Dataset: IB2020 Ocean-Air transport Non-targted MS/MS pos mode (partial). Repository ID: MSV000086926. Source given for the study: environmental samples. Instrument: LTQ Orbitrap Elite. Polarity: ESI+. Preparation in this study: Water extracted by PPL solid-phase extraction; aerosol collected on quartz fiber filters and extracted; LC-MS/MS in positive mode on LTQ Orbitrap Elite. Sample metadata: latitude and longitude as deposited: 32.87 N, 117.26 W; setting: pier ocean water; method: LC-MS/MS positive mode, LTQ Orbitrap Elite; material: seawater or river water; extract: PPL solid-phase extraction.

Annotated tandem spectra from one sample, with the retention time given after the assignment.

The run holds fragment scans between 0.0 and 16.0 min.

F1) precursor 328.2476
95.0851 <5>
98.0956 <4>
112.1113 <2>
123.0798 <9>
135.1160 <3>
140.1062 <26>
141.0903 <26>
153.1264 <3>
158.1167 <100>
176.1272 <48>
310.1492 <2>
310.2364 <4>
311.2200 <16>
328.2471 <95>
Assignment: Level 3: C18H33NO4 | [M+H]+ | C1CCCCCCC(=O)NC(CC(C)C)C(O)CC(=O)OC1C or isomer. RT = 6.67 min.
Fragment ions: 112.1113 = C7H14N+ | 123.0798 = C8H11O+ | 135.1160 = C10H15+ | 140.1062 = C8H14NO+ | 158.1167 = C8H16NO2+ | 176.1272 = C8H18NO3+ | 310.2364 = C18H32NO3+ | 328.2471 = C18H34NO4+ precursor

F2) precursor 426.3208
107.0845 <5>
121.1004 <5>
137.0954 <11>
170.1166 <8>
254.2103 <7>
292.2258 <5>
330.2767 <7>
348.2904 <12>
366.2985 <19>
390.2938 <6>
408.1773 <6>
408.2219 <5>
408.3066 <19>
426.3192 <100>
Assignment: The ion is C24H44NO5+. Estimated probability 0.99. RT = 6.73 min.
Fragment ions: 107.0845 = C8H11+ | 121.1004 = C9H13+ | 137.0954 = C9H13O+ | 170.1166 = C9H16NO2+ | 254.2103 = C15H28NO2+ | 292.2258 = C18H30NO2+ | 330.2767 = C22H36NO+ | 366.2985 = C22H40NO3+ | 426.3192 = C24H44NO5+ precursor

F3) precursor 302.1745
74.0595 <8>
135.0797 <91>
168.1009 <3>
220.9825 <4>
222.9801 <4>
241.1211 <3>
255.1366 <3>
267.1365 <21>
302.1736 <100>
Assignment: The ion is C18H24NO3+. Likely class: Benzene and substituted derivatives. Estimated probability 1.00. RT = 4.99 min.
Fragment ions: 74.0595 = C3H8NO+ | 135.0797 = C9H11O+ | 267.1365 = C18H19O2+ | 302.1736 = C18H24NO3+ precursor

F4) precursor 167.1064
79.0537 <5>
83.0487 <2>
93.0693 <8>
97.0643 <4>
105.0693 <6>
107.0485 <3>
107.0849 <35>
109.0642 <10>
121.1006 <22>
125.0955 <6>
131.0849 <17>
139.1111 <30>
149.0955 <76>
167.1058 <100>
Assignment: The ion is C10H15O2+. Estimated probability 1.00. RT = 4.25 min.
Fragment ions: 79.0537 = C6H7+ | 93.0693 = C7H9+ | 97.0643 = C6H9O+ | 105.0693 = C8H9+ | 107.0849 = C8H11+ | 109.0642 = C7H9O+ | 121.1006 = C9H13+ | 125.0955 = C8H13O+ | 131.0849 = C10H11+ | 139.1111 = C9H15O+ | 149.0955 = C10H13O+ | 167.1058 = C10H15O2+ precursor

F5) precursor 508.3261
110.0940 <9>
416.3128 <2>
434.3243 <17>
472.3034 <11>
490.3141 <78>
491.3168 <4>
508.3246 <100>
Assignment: The ion is C28H46NO7+. Estimated probability 0.99. RT = 5.42 min.
Fragment ions: 434.3243 = C26H44NO4+ | 472.3034 = C28H42NO5+ | 490.3141 = C28H44NO6+ | 508.3246 = C28H46NO7+ precursor

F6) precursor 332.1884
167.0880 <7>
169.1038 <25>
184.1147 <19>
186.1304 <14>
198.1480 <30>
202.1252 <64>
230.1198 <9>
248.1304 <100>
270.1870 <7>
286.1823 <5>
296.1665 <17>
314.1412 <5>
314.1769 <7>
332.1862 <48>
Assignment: Ion C16H30NO4S+, likely [M+H]+ of C16H29NO4S; structure open. Estimated probability 0.92. RT = 6.12 min.
Fragment ions: 167.0880 = C10H15S+ | 169.1038 = C10H17S+ | 184.1147 = C10H18NS+ | 186.1304 = C10H20NS+ | 198.1480 = C11H20NO2+ | 202.1252 = C10H20NOS+ | 230.1198 = C11H20NO2S+ | 248.1304 = C11H22NO3S+ | 270.1870 = C15H28NOS+ | 286.1823 = C15H28NO2S+ | 296.1665 = C16H26NO2S+ | 314.1769 = C16H28NO3S+ | 332.1862 = C16H30NO4S+ precursor

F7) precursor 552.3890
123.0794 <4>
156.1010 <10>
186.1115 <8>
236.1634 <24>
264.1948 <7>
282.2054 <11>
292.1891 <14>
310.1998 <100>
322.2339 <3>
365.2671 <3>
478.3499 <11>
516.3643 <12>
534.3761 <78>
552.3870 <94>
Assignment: Best ion formula, uncertain: C31H54NO7+. Estimated probability 0.84. RT = 7.72 min.
Fragment ions: 156.1010 = C8H14NO2+ | 186.1115 = C9H16NO3+ | 236.1634 = C14H22NO2+ | 264.1948 = C16H26NO2+ | 282.2054 = C16H28NO3+ | 292.1891 = C17H26NO3+ | 310.1998 = C17H28NO4+ | 478.3499 = C28H48NO5+ | 516.3643 = C31H50NO5+ | 534.3761 = C31H52NO6+ | 552.3870 = C31H54NO7+ precursor

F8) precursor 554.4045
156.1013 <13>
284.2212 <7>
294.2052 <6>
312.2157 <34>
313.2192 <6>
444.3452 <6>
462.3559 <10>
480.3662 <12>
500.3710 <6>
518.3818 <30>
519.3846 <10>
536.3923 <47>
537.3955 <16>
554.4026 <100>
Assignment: Ion C31H56NO7+, likely [M+H]+ of C31H55NO7; structure open. Estimated probability 0.75. RT = 7.19 min.
Fragment ions: 156.1013 = C8H14NO2+ | 284.2212 = C16H30NO3+ | 294.2052 = C17H28NO3+ | 312.2157 = C17H30NO4+ | 444.3452 = C28H46NO3+ | 462.3559 = C28H48NO4+ | 480.3662 = C28H50NO5+ | 500.3710 = C31H50NO4+ | 518.3818 = C31H52NO5+ | 536.3923 = C31H54NO6+ | 554.4026 = C31H56NO7+ precursor

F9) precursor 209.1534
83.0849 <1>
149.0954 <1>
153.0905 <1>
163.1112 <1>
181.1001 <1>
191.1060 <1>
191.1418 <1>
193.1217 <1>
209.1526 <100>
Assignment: The ion is C13H21O2+. Estimated probability 0.99. RT = 7.91 min.
Fragment ions: 83.0849 = C6H11+ | 149.0954 = C10H13O+ | 153.0905 = C9H13O2+ | 163.1112 = C11H15O+ | 191.1418 = C13H19O+ | 193.1217 = C12H17O2+ | 209.1526 = C13H21O2+ precursor

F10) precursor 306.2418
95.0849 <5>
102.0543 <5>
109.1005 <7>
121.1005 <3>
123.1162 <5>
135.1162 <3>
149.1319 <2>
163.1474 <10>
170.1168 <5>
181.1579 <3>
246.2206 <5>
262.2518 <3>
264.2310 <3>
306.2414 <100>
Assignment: The ion is C19H32NO2+. Estimated probability 0.99. RT = 5.50 min.
Fragment ions: 95.0849 = C7H11+ | 102.0543 = C4H8NO2+ | 109.1005 = C8H13+ | 121.1005 = C9H13+ | 123.1162 = C9H15+ | 135.1162 = C10H15+ | 149.1319 = C11H17+ | 163.1474 = C12H19+ | 170.1168 = C9H16NO2+ | 181.1579 = C12H21O+ | 246.2206 = C17H28N+ | 262.2518 = C18H32N+ | 264.2310 = C17H30NO+ | 306.2414 = C19H32NO2+ precursor

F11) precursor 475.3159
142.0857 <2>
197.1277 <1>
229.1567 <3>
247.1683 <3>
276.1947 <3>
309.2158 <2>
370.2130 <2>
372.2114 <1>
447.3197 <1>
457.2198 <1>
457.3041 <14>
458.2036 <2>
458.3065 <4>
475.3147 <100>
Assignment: The ion is C27H43N2O5+. Estimated probability 0.99. RT = 6.25 min.
Fragment ions: 142.0857 = C7H12NO2+ | 197.1277 = C10H17N2O2+ | 229.1567 = C16H21O+ | 247.1683 = C16H23O2+ | 276.1947 = C17H26NO2+ | 309.2158 = C17H29N2O3+ | 370.2130 = C23H30O4+• | 447.3197 = C26H43N2O4+ | 457.3041 = C27H41N2O4+ | 475.3147 = C27H43N2O5+ precursor

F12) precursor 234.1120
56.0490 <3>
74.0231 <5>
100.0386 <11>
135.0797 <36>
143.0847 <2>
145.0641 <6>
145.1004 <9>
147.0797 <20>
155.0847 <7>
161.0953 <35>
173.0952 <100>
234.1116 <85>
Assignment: Level 3: related to the [M+H]+ ion of Metaxalone, Cc1cc(C)cc(OCC2CNC(=O)O2)c1, with +C (+12.0000 Da). Formula C13H15NO3, [M+H]+. The scaffold is a hypothesis. RT = 6.99 min.
Fragment ions: 56.0490 = C3H6N+ | 74.0231 = C2H4NO2+ | 100.0386 = C4H6NO2+ | 135.0797 = C9H11O+ | 143.0847 = C11H11+ | 145.0641 = C10H9O+ | 145.1004 = C11H13+ | 147.0797 = C10H11O+ | 155.0847 = C12H11+ | 161.0953 = C11H13O+ | 173.0952 = C12H13O+ | 234.1116 = C13H16NO3+ precursor

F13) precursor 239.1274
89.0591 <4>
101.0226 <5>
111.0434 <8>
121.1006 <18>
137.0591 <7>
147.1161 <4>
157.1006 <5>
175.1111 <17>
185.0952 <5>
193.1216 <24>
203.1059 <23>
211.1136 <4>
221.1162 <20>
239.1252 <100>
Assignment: The ion is C13H19O4+. Estimated probability 1.00. RT = 4.81 min.
Fragment ions: 89.0591 = C4H9O2+ | 101.0226 = C4H5O3+ | 111.0434 = C6H7O2+ | 121.1006 = C9H13+ | 137.0591 = C8H9O2+ | 147.1161 = C11H15+ | 157.1006 = C12H13+ | 175.1111 = C12H15O+ | 185.0952 = C13H13O+ | 193.1216 = C12H17O2+ | 203.1059 = C13H15O2+ | 221.1162 = C13H17O3+ | 239.1252 = C13H19O4+ precursor

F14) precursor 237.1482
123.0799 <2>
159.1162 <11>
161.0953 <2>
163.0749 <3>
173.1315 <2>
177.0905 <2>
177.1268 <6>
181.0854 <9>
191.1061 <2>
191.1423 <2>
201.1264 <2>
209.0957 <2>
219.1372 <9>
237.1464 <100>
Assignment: The ion is C14H21O3+. Estimated probability 1.00. RT = 5.39 min.
Fragment ions: 123.0799 = C8H11O+ | 159.1162 = C12H15+ | 161.0953 = C11H13O+ | 163.0749 = C10H11O2+ | 173.1315 = C13H17+ | 177.0905 = C11H13O2+ | 177.1268 = C12H17O+ | 181.0854 = C10H13O3+ | 191.1061 = C12H15O2+ | 191.1423 = C13H19O+ | 201.1264 = C14H17O+ | 219.1372 = C14H19O2+ | 237.1464 = C14H21O3+ precursor

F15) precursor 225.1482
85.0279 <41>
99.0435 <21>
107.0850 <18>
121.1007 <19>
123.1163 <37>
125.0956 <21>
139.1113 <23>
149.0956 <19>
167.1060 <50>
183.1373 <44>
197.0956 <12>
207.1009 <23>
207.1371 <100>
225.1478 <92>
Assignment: The ion is C13H21O3+. Estimated probability 1.00. RT = 4.63 min.
Fragment ions: 85.0279 = C4H5O2+ | 99.0435 = C5H7O2+ | 107.0850 = C8H11+ | 121.1007 = C9H13+ | 123.1163 = C9H15+ | 125.0956 = C8H13O+ | 139.1113 = C9H15O+ | 149.0956 = C10H13O+ | 167.1060 = C10H15O2+ | 183.1373 = C11H19O2+ | 207.1371 = C13H19O2+ | 225.1478 = C13H21O3+ precursor

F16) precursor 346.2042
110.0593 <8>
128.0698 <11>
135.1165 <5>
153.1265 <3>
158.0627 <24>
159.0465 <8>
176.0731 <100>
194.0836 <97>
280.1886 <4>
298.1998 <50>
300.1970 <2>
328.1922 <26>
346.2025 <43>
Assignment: Best ion formula, uncertain: C17H32NO4S+. Estimated probability 0.87. RT = 7.15 min.
Fragment ions: 110.0593 = C6H8NO+ | 128.0698 = C6H10NO2+ | 135.1165 = C10H15+ | 158.0627 = C7H12NOS+ | 159.0465 = C7H11O2S+ | 176.0731 = C7H14NO2S+ | 194.0836 = C7H16NO3S+ | 298.1998 = C16H28NO4+ | 328.1922 = C17H30NO3S+ | 346.2025 = C17H32NO4S+ precursor

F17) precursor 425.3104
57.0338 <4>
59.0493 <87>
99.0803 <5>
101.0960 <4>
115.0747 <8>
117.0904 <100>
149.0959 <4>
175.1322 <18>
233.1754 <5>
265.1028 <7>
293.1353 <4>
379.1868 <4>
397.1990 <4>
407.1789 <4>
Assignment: C21H44O8, [M+H]+: PPG (7) or an isomer (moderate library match). CC(O)COC(C)COC(C)COC(C)COC(C)COC(C)COC(C)CO. Belongs to Organooxygen compounds. RT = 6.44 min.
Fragment ions: 57.0338 = C3H5O+ | 59.0493 = C3H7O+ | 99.0803 = C6H11O+ | 115.0747 = C6H11O2+ | 117.0904 = C6H13O2+ | 175.1322 = C9H19O3+

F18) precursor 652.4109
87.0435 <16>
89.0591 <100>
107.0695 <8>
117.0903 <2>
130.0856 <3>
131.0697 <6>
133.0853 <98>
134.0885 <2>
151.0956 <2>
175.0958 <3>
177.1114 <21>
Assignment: Level 3: C28H58O15 | [M+NH4]+ | HO-PEG14-OH or isomer | OCCOCCOCCOCCOCCOCCOCCOCCOCCOCCOCCOCCOCCOCCO. RT = 4.29 min.
Fragment ions: 87.0435 = C4H7O2+ | 89.0591 = C4H9O2+ | 117.0903 = C6H13O2+ | 131.0697 = C6H11O3+ | 133.0853 = C6H13O3+ | 175.0958 = C8H15O4+ | 177.1114 = C8H17O4+

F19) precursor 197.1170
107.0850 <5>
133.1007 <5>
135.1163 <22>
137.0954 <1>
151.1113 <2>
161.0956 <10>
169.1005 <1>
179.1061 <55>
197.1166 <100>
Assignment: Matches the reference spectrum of Loliolide. Formula C11H16O3, ion [M+H]+, structure CC1(C)CC(O)CC2(C)OC(=O)C=C12. Belongs to Organoheterocyclic compounds > Benzofurans. RT = 4.31 min.
Fragment ions: 107.0850 = C8H11+ | 133.1007 = C10H13+ | 135.1163 = C10H15+ | 137.0954 = C9H13O+ | 151.1113 = C10H15O+ | 161.0956 = C11H13O+ | 179.1061 = C11H15O2+ | 197.1166 = C11H17O3+ precursor

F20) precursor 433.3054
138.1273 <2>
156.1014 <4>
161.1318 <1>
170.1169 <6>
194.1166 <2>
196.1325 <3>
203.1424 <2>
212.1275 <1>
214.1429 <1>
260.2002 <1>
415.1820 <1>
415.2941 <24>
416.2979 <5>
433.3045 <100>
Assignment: The ion is C25H41N2O4+. Estimated probability 0.99. RT = 4.92 min.
Fragment ions: 138.1273 = C9H16N+ | 156.1014 = C8H14NO2+ | 161.1318 = C12H17+ | 170.1169 = C9H16NO2+ | 194.1166 = C11H16NO2+ | 196.1325 = C11H18NO2+ | 203.1424 = C14H19O+ | 415.2941 = C25H39N2O3+ | 433.3045 = C25H41N2O4+ precursor

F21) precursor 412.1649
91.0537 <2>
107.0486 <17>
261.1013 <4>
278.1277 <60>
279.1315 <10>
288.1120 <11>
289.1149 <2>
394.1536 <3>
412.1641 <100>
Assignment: Putatively Coelenteramide (C25H21N3O3, [M+H]+): O=C(Cc1ccc(O)cc1)Nc1ncc(-c2ccc(O)cc2)nc1Cc1ccccc1. Belongs to Benzene and substituted derivatives. RT = 6.84 min.
Fragment ions: 91.0537 = C7H7+ benzyl/tropylium | 107.0486 = C7H7O+ hydroxybenzyl | 261.1013 = C17H13N2O+ | 278.1277 = C17H16N3O+ | 288.1120 = C18H14N3O+ | 394.1536 = C25H20N3O2+ | 412.1641 = C25H22N3O3+ precursor

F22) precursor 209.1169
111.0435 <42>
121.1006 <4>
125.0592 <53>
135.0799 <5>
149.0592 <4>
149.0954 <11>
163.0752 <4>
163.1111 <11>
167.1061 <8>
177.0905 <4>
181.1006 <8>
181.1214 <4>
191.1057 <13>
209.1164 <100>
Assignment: The ion is C12H17O3+. Estimated probability 1.00. RT = 4.50 min.
Fragment ions: 111.0435 = C6H7O2+ | 121.1006 = C9H13+ | 125.0592 = C7H9O2+ | 135.0799 = C9H11O+ | 149.0592 = C9H9O2+ | 149.0954 = C10H13O+ | 163.0752 = C10H11O2+ | 163.1111 = C11H15O+ | 167.1061 = C10H15O2+ | 177.0905 = C11H13O2+ | 181.1214 = C11H17O2+ | 191.1057 = C12H15O2+ | 209.1164 = C12H17O3+ precursor

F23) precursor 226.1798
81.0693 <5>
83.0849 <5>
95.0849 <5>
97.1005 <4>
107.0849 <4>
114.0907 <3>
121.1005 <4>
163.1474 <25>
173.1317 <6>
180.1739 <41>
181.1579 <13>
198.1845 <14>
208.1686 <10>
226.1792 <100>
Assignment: The ion is C13H24NO2+. Estimated probability 1.00. RT = 6.40 min.
Fragment ions: 81.0693 = C6H9+ | 83.0849 = C6H11+ | 95.0849 = C7H11+ | 97.1005 = C7H13+ | 107.0849 = C8H11+ | 114.0907 = C6H12NO+ | 121.1005 = C9H13+ | 163.1474 = C12H19+ | 173.1317 = C13H17+ | 180.1739 = C12H22N+ | 181.1579 = C12H21O+ | 198.1845 = C12H24NO+ | 208.1686 = C13H22NO+ | 226.1792 = C13H24NO2+ precursor

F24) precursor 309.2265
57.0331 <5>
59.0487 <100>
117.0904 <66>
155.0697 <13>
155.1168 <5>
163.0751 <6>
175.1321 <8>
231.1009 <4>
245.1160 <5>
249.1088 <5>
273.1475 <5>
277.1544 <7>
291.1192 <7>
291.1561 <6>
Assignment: Ion C15H33O6+, likely [M+H]+ of C15H32O6; structure open. Likely class: Organooxygen compounds. Estimated probability 0.93. RT = 4.99 min.
Structure candidates for C15H32O6 [M+H]+, most likely first: PPG (5), CC(O)COC(C)COC(C)COC(C)COC(C)CO, p=30% | CC(O)COCC(C)OC(C)COCC(C)OC(C)CO, p=4% | CC(O)COC(C)COCC(C)OCC(C)OCC(C)O, p=4% | not listed, p=62%
Fragment ions: 57.0331 = C3H5O+ | 59.0487 = C3H7O+ | 117.0904 = C6H13O2+ | 155.0697 = C8H11O3+ | 175.1321 = C9H19O3+

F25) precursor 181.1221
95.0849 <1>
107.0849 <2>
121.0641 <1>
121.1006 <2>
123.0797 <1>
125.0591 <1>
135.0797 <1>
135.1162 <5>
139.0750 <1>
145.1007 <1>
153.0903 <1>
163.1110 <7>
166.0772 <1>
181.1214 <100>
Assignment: C11H16O2, [M+H]+: Dihydroactinidiolide or an isomer (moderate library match). CC1(C)CCCC2(C)OC(=O)C=C12. Belongs to Organoheterocyclic compounds > Benzofurans. RT = 6.85 min.
Fragment ions: 95.0849 = C7H11+ | 107.0849 = C8H11+ | 121.1006 = C9H13+ | 123.0797 = C8H11O+ | 125.0591 = C7H9O2+ | 135.1162 = C10H15+ | 139.0750 = C8H11O2+ | 145.1007 = C11H13+ | 163.1110 = C11H15O+ | 181.1214 = C11H17O2+ precursor

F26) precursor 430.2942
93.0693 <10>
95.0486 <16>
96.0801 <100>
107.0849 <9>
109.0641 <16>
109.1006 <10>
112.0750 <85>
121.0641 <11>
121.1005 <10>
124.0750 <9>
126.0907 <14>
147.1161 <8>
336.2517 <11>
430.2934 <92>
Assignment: The ion is C26H40NO4+. Estimated probability 1.00. RT = 6.92 min.
Fragment ions: 93.0693 = C7H9+ | 95.0486 = C6H7O+ | 96.0801 = C6H10N+ | 107.0849 = C8H11+ | 109.0641 = C7H9O+ | 109.1006 = C8H13+ | 112.0750 = C6H10NO+ | 121.0641 = C8H9O+ | 121.1005 = C9H13+ | 124.0750 = C7H10NO+ | 126.0907 = C7H12NO+ | 147.1161 = C11H15+ | 336.2517 = C20H34NO3+ | 430.2934 = C26H40NO4+ precursor

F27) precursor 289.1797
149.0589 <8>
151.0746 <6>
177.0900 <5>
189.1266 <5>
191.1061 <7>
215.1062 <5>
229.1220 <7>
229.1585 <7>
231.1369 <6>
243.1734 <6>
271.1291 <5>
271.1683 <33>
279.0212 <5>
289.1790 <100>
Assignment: The ion is C18H25O3+. Estimated probability 0.99. RT = 7.90 min.
Fragment ions: 149.0589 = C9H9O2+ | 151.0746 = C9H11O2+ | 177.0900 = C11H13O2+ | 189.1266 = C13H17O+ | 191.1061 = C12H15O2+ | 215.1062 = C14H15O2+ | 229.1220 = C15H17O2+ | 229.1585 = C16H21O+ | 231.1369 = C15H19O2+ | 243.1734 = C17H23O+ | 271.1683 = C18H23O2+ | 289.1790 = C18H25O3+ precursor
